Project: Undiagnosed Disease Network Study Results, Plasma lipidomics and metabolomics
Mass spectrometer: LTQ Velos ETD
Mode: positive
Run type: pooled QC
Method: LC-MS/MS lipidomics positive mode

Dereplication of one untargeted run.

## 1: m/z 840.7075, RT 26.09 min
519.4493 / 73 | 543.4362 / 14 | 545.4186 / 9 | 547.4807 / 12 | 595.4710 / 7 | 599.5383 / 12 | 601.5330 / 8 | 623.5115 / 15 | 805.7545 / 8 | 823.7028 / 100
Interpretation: Composition C53H94NO6+; not identified further. Likely class: Glycerolipids. (p = 0.92).
Peak assignments: m/z 545.4186 C34H57O5+; m/z 595.4710 C39H63O4+; m/z 599.5383 C40H71O3+; m/z 623.5115 C37H69NO6+•; m/z 823.7028 C53H93NO5+•

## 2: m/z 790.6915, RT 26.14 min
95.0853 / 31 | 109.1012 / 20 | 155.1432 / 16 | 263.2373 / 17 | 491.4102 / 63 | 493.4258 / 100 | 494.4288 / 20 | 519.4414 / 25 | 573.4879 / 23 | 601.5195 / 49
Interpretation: [M+NH4]+ of TG 46:3, C49H88O6 (rule-based lipid annotation). Only the total of carbons and double bonds is known.
Peak assignments: m/z 95.0853 C7H11+; m/z 109.1012 C8H13+; m/z 155.1432 C10H19O+; m/z 263.2373 C18H31O+; m/z 491.4102 C31H55O4+; m/z 493.4258 C31H57O4+; m/z 519.4414 C33H59O4+; m/z 573.4879 C37H65O4+; m/z 601.5195 C39H69O4+

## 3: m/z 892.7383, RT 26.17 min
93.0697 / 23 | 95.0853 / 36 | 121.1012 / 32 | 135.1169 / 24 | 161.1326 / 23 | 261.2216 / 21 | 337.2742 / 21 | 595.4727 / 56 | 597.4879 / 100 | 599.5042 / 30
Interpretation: Lipid: TG 54:8 (C57H94O6, [M+NH4]+).
Peak assignments: m/z 93.0697 C7H9+; m/z 95.0853 C7H11+; m/z 121.1012 C9H13+; m/z 135.1169 C10H15+; m/z 161.1326 C12H17+; m/z 261.2216 C18H29O+; m/z 337.2742 C21H37O3+; m/z 595.4727 C39H63O4+; m/z 597.4879 C39H65O4+; m/z 599.5042 C39H67O4+

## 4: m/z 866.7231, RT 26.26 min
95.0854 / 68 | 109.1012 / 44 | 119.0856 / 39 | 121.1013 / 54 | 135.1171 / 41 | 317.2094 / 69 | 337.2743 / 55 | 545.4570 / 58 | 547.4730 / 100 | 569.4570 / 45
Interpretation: [M+NH4]+ of TG 52:7, C55H92O6 (rule-based lipid annotation). Sum composition; the individual chains are not resolved.
Peak assignments: m/z 95.0854 C7H11+; m/z 109.1012 C8H13+; m/z 119.0856 C9H11+; m/z 121.1013 C9H13+; m/z 135.1171 C10H15+; m/z 337.2743 C21H37O3+; m/z 545.4570 C35H61O4+; m/z 547.4730 C35H63O4+; m/z 569.4570 C37H61O4+

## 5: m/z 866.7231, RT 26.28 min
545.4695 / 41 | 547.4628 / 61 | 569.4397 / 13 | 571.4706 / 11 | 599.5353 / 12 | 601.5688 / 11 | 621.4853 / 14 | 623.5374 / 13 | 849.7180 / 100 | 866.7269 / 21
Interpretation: Composition C55H96NO6+; not identified further. Likely class: Glycerolipids. (p = 0.96).
Peak assignments: m/z 545.4695 C39H61O+; m/z 571.4706 C37H63O4+; m/z 601.5688 C44H73+; m/z 621.4853 C41H65O4+; m/z 623.5374 C42H71O3+; m/z 849.7180 C55H95NO5+•; m/z 866.7269 C55H96NO6+ precursor

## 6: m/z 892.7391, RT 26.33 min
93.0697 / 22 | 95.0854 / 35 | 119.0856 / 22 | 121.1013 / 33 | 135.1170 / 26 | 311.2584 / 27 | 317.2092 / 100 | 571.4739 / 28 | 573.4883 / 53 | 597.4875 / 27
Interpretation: Level 3: TG 54:8 | C57H94O6 | [M+NH4]+.
Peak assignments: m/z 93.0697 C7H9+; m/z 95.0854 C7H11+; m/z 119.0856 C9H11+; m/z 121.1013 C9H13+; m/z 135.1170 C10H15+; m/z 311.2584 C19H35O3+; m/z 571.4739 C37H63O4+; m/z 573.4883 C37H65O4+; m/z 597.4875 C39H65O4+

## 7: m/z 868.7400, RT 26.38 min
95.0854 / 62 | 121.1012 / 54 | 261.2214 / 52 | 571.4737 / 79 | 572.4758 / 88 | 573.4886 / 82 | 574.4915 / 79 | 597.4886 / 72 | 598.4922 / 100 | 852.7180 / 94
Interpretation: Lipid: TG 52:6 (C55H94O6, [M+NH4]+).
Peak assignments: m/z 95.0854 C7H11+; m/z 121.1012 C9H13+; m/z 261.2214 C18H29O+; m/z 571.4737 C37H63O4+; m/z 573.4886 C37H65O4+; m/z 597.4886 C39H65O4+; m/z 852.7180 C55H96O6+•

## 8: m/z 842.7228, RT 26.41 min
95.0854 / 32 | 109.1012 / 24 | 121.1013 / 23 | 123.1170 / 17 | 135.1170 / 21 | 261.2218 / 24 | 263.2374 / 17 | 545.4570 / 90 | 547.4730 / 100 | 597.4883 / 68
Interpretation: [M+NH4]+ of TG 50:5, C53H92O6 (rule-based lipid annotation).
Peak assignments: m/z 95.0854 C7H11+; m/z 109.1012 C8H13+; m/z 121.1013 C9H13+; m/z 123.1170 C9H15+; m/z 135.1170 C10H15+; m/z 261.2218 C18H29O+; m/z 263.2374 C18H31O+; m/z 545.4570 C35H61O4+; m/z 547.4730 C35H63O4+; m/z 597.4883 C39H65O4+

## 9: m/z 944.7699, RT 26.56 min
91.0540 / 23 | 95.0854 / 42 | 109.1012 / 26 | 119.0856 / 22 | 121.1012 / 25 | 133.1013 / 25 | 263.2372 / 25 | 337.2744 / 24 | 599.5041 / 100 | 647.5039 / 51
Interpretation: Level 3: TG 58:10 | C61H98O6 | [M+NH4]+.
Peak assignments: m/z 91.0540 C7H7+; m/z 95.0854 C7H11+; m/z 109.1012 C8H13+; m/z 119.0856 C9H11+; m/z 121.1012 C9H13+; m/z 133.1013 C10H13+; m/z 263.2372 C18H31O+; m/z 337.2744 C21H37O3+; m/z 599.5041 C39H67O4+; m/z 647.5039 C43H67O4+

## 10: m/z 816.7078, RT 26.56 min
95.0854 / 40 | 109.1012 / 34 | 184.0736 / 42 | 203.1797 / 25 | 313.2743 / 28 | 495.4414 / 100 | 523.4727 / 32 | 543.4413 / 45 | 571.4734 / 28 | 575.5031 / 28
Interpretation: Lipid: TG 48:4 (C51H90O6, [M+NH4]+).
Peak assignments: m/z 95.0854 C7H11+; m/z 109.1012 C8H13+; m/z 203.1797 C15H23+; m/z 313.2743 C19H37O3+; m/z 495.4414 C31H59O4+; m/z 523.4727 C33H63O4+; m/z 543.4413 C35H59O4+; m/z 571.4734 C37H63O4+; m/z 575.5031 C37H67O4+

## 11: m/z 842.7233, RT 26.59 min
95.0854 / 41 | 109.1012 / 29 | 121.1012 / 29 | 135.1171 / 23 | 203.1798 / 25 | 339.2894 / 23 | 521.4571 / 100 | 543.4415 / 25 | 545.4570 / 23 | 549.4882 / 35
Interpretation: triacylglycerol; TG 50:5; C53H92O6; [M+NH4]+.
Peak assignments: m/z 95.0854 C7H11+; m/z 109.1012 C8H13+; m/z 121.1012 C9H13+; m/z 135.1171 C10H15+; m/z 203.1798 C15H23+; m/z 339.2894 C21H39O3+; m/z 521.4571 C33H61O4+; m/z 543.4415 C35H59O4+; m/z 545.4570 C35H61O4+; m/z 549.4882 C35H65O4+

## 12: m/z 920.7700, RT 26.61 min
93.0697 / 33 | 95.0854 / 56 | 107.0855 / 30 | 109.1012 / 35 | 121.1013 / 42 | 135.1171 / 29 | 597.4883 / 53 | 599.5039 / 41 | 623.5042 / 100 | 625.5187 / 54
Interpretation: Level 3: TG 56:8 | C59H98O6 | [M+NH4]+.
Peak assignments: m/z 93.0697 C7H9+; m/z 95.0854 C7H11+; m/z 107.0855 C8H11+; m/z 109.1012 C8H13+; m/z 121.1013 C9H13+; m/z 135.1171 C10H15+; m/z 597.4883 C39H65O4+; m/z 599.5039 C39H67O4+; m/z 623.5042 C41H67O4+; m/z 625.5187 C41H69O4+

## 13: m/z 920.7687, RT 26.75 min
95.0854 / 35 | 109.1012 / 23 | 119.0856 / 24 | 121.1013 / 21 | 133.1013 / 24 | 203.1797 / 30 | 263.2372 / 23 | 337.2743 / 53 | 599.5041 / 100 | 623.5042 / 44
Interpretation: triacylglycerol; TG 56:8; C59H98O6; [M+NH4]+. Only the total of carbons and double bonds is known.
Peak assignments: m/z 95.0854 C7H11+; m/z 109.1012 C8H13+; m/z 119.0856 C9H11+; m/z 121.1013 C9H13+; m/z 133.1013 C10H13+; m/z 203.1797 C15H23+; m/z 263.2372 C18H31O+; m/z 337.2743 C21H37O3+; m/z 599.5041 C39H67O4+; m/z 623.5042 C41H67O4+

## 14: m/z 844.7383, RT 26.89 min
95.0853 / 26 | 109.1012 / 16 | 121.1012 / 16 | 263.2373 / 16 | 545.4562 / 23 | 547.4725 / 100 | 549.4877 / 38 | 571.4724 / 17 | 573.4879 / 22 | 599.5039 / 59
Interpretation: triacylglycerol; TG 50:4; C53H94O6; [M+NH4]+.
Peak assignments: m/z 95.0853 C7H11+; m/z 109.1012 C8H13+; m/z 121.1012 C9H13+; m/z 263.2373 C18H31O+; m/z 545.4562 C35H61O4+; m/z 547.4725 C35H63O4+; m/z 549.4877 C35H65O4+; m/z 571.4724 C37H63O4+; m/z 573.4879 C37H65O4+; m/z 599.5039 C39H67O4+

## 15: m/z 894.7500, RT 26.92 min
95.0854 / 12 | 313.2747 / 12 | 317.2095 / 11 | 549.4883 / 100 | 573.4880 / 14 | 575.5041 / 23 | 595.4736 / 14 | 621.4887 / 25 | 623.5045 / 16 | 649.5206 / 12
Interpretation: [M+NH4]+ of TG 54:7, C57H96O6 (rule-based lipid annotation). Only the total of carbons and double bonds is known.
Peak assignments: m/z 95.0854 C7H11+; m/z 313.2747 C19H37O3+; m/z 549.4883 C35H65O4+; m/z 573.4880 C37H65O4+; m/z 575.5041 C37H67O4+; m/z 595.4736 C39H63O4+; m/z 621.4887 C41H65O4+; m/z 623.5045 C41H67O4+; m/z 649.5206 C43H69O4+

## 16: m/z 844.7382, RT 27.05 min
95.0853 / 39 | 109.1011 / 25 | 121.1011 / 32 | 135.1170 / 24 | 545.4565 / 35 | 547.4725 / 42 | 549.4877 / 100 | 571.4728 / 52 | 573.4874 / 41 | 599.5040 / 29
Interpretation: Level 3: TG 50:4 | C53H94O6 | [M+NH4]+.
Peak assignments: m/z 95.0853 C7H11+; m/z 109.1011 C8H13+; m/z 121.1011 C9H13+; m/z 135.1170 C10H15+; m/z 545.4565 C35H61O4+; m/z 547.4725 C35H63O4+; m/z 549.4877 C35H65O4+; m/z 571.4728 C37H63O4+; m/z 573.4874 C37H65O4+; m/z 599.5040 C39H67O4+

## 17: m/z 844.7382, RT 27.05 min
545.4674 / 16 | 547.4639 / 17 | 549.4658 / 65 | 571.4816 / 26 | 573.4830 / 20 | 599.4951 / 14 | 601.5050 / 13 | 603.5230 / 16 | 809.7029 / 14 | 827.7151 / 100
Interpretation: Composition C53H98NO6+; not identified further. (p = 1.00).
Peak assignments: m/z 601.5050 C38H67NO4+•; m/z 603.5230 C38H69NO4+•; m/z 809.7029 C53H93O5+ (loss of H2O + NH3); m/z 827.7151 C53H95O6+ (loss of NH3)

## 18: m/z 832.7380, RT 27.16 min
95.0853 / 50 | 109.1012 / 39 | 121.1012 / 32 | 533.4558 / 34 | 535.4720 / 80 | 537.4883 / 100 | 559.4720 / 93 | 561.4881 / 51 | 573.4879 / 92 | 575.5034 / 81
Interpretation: Lipid: TG 49:3 (C52H94O6, [M+NH4]+). Sum composition; the individual chains are not resolved.
Peak assignments: m/z 95.0853 C7H11+; m/z 109.1012 C8H13+; m/z 121.1012 C9H13+; m/z 533.4558 C34H61O4+; m/z 535.4720 C34H63O4+; m/z 537.4883 C34H65O4+; m/z 559.4720 C36H63O4+; m/z 561.4881 C36H65O4+; m/z 573.4879 C37H65O4+; m/z 575.5034 C37H67O4+

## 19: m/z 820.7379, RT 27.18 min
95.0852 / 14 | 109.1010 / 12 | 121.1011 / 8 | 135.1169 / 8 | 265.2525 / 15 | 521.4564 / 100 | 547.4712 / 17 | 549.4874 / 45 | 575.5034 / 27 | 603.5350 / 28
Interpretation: [M+NH4]+ of TG 48:2, C51H94O6 (rule-based lipid annotation). Sum composition; the individual chains are not resolved.
Peak assignments: m/z 95.0852 C7H11+; m/z 109.1010 C8H13+; m/z 121.1011 C9H13+; m/z 135.1169 C10H15+; m/z 265.2525 C18H33O+; m/z 521.4564 C33H61O4+; m/z 547.4712 C35H63O4+; m/z 549.4874 C35H65O4+; m/z 575.5034 C37H67O4+; m/z 603.5350 C39H71O4+

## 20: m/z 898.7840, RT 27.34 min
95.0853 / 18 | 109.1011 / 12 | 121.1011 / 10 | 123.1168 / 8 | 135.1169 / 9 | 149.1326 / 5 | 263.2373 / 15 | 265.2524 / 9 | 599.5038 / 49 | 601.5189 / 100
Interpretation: [M+NH4]+ of TG 54:5, C57H100O6 (rule-based lipid annotation).
Peak assignments: m/z 95.0853 C7H11+; m/z 109.1011 C8H13+; m/z 121.1011 C9H13+; m/z 123.1168 C9H15+; m/z 135.1169 C10H15+; m/z 149.1326 C11H17+; m/z 263.2373 C18H31O+; m/z 265.2524 C18H33O+; m/z 599.5038 C39H67O4+; m/z 601.5189 C39H69O4+

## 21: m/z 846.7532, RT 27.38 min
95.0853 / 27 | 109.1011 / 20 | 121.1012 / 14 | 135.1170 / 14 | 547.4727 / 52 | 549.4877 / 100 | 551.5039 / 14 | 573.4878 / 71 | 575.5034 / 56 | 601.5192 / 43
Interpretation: triacylglycerol; TG 50:3; C53H96O6; [M+NH4]+. Only the total of carbons and double bonds is known.
Peak assignments: m/z 95.0853 C7H11+; m/z 109.1011 C8H13+; m/z 121.1012 C9H13+; m/z 135.1170 C10H15+; m/z 547.4727 C35H63O4+; m/z 549.4877 C35H65O4+; m/z 551.5039 C35H67O4+; m/z 573.4878 C37H65O4+; m/z 575.5034 C37H67O4+; m/z 601.5192 C39H69O4+

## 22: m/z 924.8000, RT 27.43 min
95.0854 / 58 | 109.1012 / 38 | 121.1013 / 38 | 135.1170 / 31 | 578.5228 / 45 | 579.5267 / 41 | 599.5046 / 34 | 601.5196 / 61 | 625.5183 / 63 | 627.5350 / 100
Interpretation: triacylglycerol; TG 56:6; C59H102O6; [M+NH4]+. Only the total of carbons and double bonds is known.
Peak assignments: m/z 95.0854 C7H11+; m/z 109.1012 C8H13+; m/z 121.1013 C9H13+; m/z 135.1170 C10H15+; m/z 599.5046 C39H67O4+; m/z 601.5196 C39H69O4+; m/z 625.5183 C41H69O4+; m/z 627.5350 C41H71O4+

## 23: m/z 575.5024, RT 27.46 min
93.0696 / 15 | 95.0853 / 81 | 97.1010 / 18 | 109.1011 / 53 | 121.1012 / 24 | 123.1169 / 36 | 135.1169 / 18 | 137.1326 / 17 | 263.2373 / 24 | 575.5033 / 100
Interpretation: Composition C37H67O4+; not identified further. Likely class: Glycerolipids. (p = 0.99).
Peak assignments: m/z 93.0696 C7H9+; m/z 95.0853 C7H11+; m/z 97.1010 C7H13+; m/z 109.1011 C8H13+; m/z 121.1012 C9H13+; m/z 123.1169 C9H15+; m/z 135.1169 C10H15+; m/z 137.1326 C10H17+; m/z 263.2373 C18H31O+; m/z 575.5033 C37H67O4+ precursor

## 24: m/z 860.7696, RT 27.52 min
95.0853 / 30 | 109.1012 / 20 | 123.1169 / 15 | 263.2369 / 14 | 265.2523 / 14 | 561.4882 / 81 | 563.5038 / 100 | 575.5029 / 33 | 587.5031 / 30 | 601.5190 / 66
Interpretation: triacylglycerol; TG 51:3; C54H98O6; [M+NH4]+.
Peak assignments: m/z 95.0853 C7H11+; m/z 109.1012 C8H13+; m/z 123.1169 C9H15+; m/z 263.2369 C18H31O+; m/z 265.2523 C18H33O+; m/z 561.4882 C36H65O4+; m/z 563.5038 C36H67O4+; m/z 575.5029 C37H67O4+; m/z 587.5031 C38H67O4+; m/z 601.5190 C39H69O4+

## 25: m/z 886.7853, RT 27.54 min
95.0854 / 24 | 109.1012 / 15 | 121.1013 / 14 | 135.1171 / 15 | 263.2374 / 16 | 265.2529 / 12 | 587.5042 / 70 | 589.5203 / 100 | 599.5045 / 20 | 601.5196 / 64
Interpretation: Level 3: TG 53:4 | C56H100O6 | [M+NH4]+.
Peak assignments: m/z 95.0854 C7H11+; m/z 109.1012 C8H13+; m/z 121.1013 C9H13+; m/z 135.1171 C10H15+; m/z 263.2374 C18H31O+; m/z 265.2529 C18H33O+; m/z 587.5042 C38H67O4+; m/z 589.5203 C38H69O4+; m/z 599.5045 C39H67O4+; m/z 601.5196 C39H69O4+

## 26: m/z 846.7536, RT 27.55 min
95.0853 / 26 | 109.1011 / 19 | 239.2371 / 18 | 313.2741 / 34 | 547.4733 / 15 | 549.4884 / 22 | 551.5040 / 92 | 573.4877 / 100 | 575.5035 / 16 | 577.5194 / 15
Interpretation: [M+NH4]+ of TG 50:3, C53H96O6 (rule-based lipid annotation).
Peak assignments: m/z 95.0853 C7H11+; m/z 109.1011 C8H13+; m/z 239.2371 C16H31O+; m/z 313.2741 C19H37O3+; m/z 547.4733 C35H63O4+; m/z 549.4884 C35H65O4+; m/z 551.5040 C35H67O4+; m/z 573.4877 C37H65O4+; m/z 575.5035 C37H67O4+; m/z 577.5194 C37H69O4+

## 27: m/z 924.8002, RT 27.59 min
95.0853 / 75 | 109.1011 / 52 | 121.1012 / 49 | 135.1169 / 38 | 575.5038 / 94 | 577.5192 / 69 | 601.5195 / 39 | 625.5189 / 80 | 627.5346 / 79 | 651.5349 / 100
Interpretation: Lipid: TG 56:6 (C59H102O6, [M+NH4]+). Sum composition; the individual chains are not resolved.
Peak assignments: m/z 95.0853 C7H11+; m/z 109.1011 C8H13+; m/z 121.1012 C9H13+; m/z 135.1169 C10H15+; m/z 575.5038 C37H67O4+; m/z 577.5192 C37H69O4+; m/z 601.5195 C39H69O4+; m/z 625.5189 C41H69O4+; m/z 627.5346 C41H71O4+; m/z 651.5349 C43H71O4+

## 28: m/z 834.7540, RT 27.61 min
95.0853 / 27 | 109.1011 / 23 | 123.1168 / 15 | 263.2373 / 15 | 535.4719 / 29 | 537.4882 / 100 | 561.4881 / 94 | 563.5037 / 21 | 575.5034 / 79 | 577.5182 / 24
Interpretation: [M+NH4]+ of TG 49:2, C52H96O6 (rule-based lipid annotation). Only the total of carbons and double bonds is known.
Peak assignments: m/z 95.0853 C7H11+; m/z 109.1011 C8H13+; m/z 123.1168 C9H15+; m/z 263.2373 C18H31O+; m/z 535.4719 C34H63O4+; m/z 537.4882 C34H65O4+; m/z 561.4881 C36H65O4+; m/z 563.5037 C36H67O4+; m/z 575.5034 C37H67O4+; m/z 577.5182 C37H69O4+

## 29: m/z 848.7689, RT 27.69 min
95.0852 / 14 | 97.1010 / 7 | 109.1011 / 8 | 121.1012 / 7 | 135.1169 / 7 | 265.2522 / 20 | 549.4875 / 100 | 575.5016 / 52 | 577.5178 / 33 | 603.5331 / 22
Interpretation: Lipid: TG 50:2 (C53H98O6, [M+NH4]+). Only the total of carbons and double bonds is known.
Peak assignments: m/z 95.0852 C7H11+; m/z 97.1010 C7H13+; m/z 109.1011 C8H13+; m/z 121.1012 C9H13+; m/z 135.1169 C10H15+; m/z 265.2522 C18H33O+; m/z 549.4875 C35H65O4+; m/z 575.5016 C37H67O4+; m/z 577.5178 C37H69O4+; m/z 603.5331 C39H71O4+

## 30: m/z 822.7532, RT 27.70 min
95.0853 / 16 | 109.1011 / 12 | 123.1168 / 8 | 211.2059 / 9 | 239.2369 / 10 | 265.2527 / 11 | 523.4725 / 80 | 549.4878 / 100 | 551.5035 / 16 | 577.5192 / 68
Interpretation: [M+NH4]+ of TG 48:1, C51H96O6 (rule-based lipid annotation). Sum composition; the individual chains are not resolved.
Peak assignments: m/z 95.0853 C7H11+; m/z 109.1011 C8H13+; m/z 123.1168 C9H15+; m/z 211.2059 C14H27O+; m/z 239.2369 C16H31O+; m/z 265.2527 C18H33O+; m/z 523.4725 C33H63O4+; m/z 549.4878 C35H65O4+; m/z 551.5035 C35H67O4+; m/z 577.5192 C37H69O4+

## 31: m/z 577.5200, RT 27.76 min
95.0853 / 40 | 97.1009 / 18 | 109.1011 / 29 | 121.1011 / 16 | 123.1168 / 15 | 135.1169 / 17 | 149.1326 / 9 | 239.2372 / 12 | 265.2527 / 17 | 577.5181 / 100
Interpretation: Composition C37H69O4+; not identified further. Likely class: Glycerolipids. (p = 1.00).
Peak assignments: m/z 95.0853 C7H11+; m/z 97.1009 C7H13+; m/z 109.1011 C8H13+; m/z 121.1011 C9H13+; m/z 123.1168 C9H15+; m/z 135.1169 C10H15+; m/z 149.1326 C11H17+; m/z 239.2372 C16H31O+; m/z 265.2527 C18H33O+; m/z 577.5181 C37H69O4+ precursor

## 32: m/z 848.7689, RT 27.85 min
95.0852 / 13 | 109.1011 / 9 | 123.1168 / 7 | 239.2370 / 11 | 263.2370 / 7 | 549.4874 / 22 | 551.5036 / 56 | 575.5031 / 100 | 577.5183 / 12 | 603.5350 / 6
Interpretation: Lipid: TG 50:2 (C53H98O6, [M+NH4]+).
Peak assignments: m/z 95.0852 C7H11+; m/z 109.1011 C8H13+; m/z 123.1168 C9H15+; m/z 239.2370 C16H31O+; m/z 263.2370 C18H31O+; m/z 549.4874 C35H65O4+; m/z 551.5036 C35H67O4+; m/z 575.5031 C37H67O4+; m/z 577.5183 C37H69O4+; m/z 603.5350 C39H71O4+

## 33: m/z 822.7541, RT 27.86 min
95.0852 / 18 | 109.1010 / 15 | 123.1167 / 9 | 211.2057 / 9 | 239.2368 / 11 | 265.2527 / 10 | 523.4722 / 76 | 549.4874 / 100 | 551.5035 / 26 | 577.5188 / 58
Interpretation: triacylglycerol; TG 48:1; C51H96O6; [M+NH4]+. Sum composition; the individual chains are not resolved.
Peak assignments: m/z 95.0852 C7H11+; m/z 109.1010 C8H13+; m/z 123.1167 C9H15+; m/z 211.2057 C14H27O+; m/z 239.2368 C16H31O+; m/z 265.2527 C18H33O+; m/z 523.4722 C33H63O4+; m/z 549.4874 C35H65O4+; m/z 551.5035 C35H67O4+; m/z 577.5188 C37H69O4+

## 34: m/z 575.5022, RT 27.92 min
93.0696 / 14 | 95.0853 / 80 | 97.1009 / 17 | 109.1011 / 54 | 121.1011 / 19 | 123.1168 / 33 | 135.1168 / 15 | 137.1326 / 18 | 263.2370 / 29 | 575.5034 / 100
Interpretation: C37H67O4+; most likely C37H68O5 as [M+H-H2O]+. No structure assigned. Likely class: Glycerolipids. (p = 0.95).
Peak assignments: m/z 93.0696 C7H9+; m/z 95.0853 C7H11+; m/z 97.1009 C7H13+; m/z 109.1011 C8H13+; m/z 121.1011 C9H13+; m/z 123.1168 C9H15+; m/z 135.1168 C10H15+; m/z 137.1326 C10H17+; m/z 263.2370 C18H31O+; m/z 575.5034 C37H67O4+ precursor

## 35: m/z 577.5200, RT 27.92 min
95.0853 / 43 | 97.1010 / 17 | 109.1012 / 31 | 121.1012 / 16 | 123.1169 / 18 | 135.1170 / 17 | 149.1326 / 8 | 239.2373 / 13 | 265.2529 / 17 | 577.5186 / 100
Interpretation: Composition C37H69O4+; not identified further. Likely class: Glycerolipids. (p = 1.00).
Peak assignments: m/z 95.0853 C7H11+; m/z 97.1010 C7H13+; m/z 109.1012 C8H13+; m/z 121.1012 C9H13+; m/z 123.1169 C9H15+; m/z 135.1170 C10H15+; m/z 149.1326 C11H17+; m/z 239.2373 C16H31O+; m/z 265.2529 C18H33O+; m/z 577.5186 C37H69O4+ precursor

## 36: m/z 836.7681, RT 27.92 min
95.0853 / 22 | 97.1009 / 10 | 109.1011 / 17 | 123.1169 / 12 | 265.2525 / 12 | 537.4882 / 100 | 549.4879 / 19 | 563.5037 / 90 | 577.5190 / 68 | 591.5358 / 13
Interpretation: [M+NH4]+ of TG 49:1, C52H98O6 (rule-based lipid annotation). Only the total of carbons and double bonds is known.
Peak assignments: m/z 95.0853 C7H11+; m/z 97.1009 C7H13+; m/z 109.1011 C8H13+; m/z 123.1169 C9H15+; m/z 265.2525 C18H33O+; m/z 537.4882 C34H65O4+; m/z 549.4879 C35H65O4+; m/z 563.5037 C36H67O4+; m/z 577.5190 C37H69O4+; m/z 591.5358 C38H71O4+

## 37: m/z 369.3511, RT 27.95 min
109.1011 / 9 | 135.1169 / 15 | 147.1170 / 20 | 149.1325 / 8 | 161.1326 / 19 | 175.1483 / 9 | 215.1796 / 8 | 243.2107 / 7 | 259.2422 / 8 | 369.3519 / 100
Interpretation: Composition C27H45+; not identified further. (p = 1.00).
Peak assignments: m/z 109.1011 C8H13+; m/z 135.1169 C10H15+; m/z 147.1170 C11H15+; m/z 149.1325 C11H17+; m/z 161.1326 C12H17+; m/z 175.1483 C13H19+; m/z 215.1796 C16H23+; m/z 243.2107 C18H27+; m/z 259.2422 C19H31+; m/z 369.3519 C27H45+ precursor

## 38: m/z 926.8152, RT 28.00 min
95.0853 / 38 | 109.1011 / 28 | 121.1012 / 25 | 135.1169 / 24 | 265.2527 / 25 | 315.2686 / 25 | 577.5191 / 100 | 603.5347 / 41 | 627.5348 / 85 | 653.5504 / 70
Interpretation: Level 3: TG 56:5 | C59H104O6 | [M+NH4]+.
Peak assignments: m/z 95.0853 C7H11+; m/z 109.1011 C8H13+; m/z 121.1012 C9H13+; m/z 135.1169 C10H15+; m/z 265.2527 C18H33O+; m/z 315.2686 C22H35O+; m/z 577.5191 C37H69O4+; m/z 603.5347 C39H71O4+; m/z 627.5348 C41H71O4+; m/z 653.5504 C43H73O4+
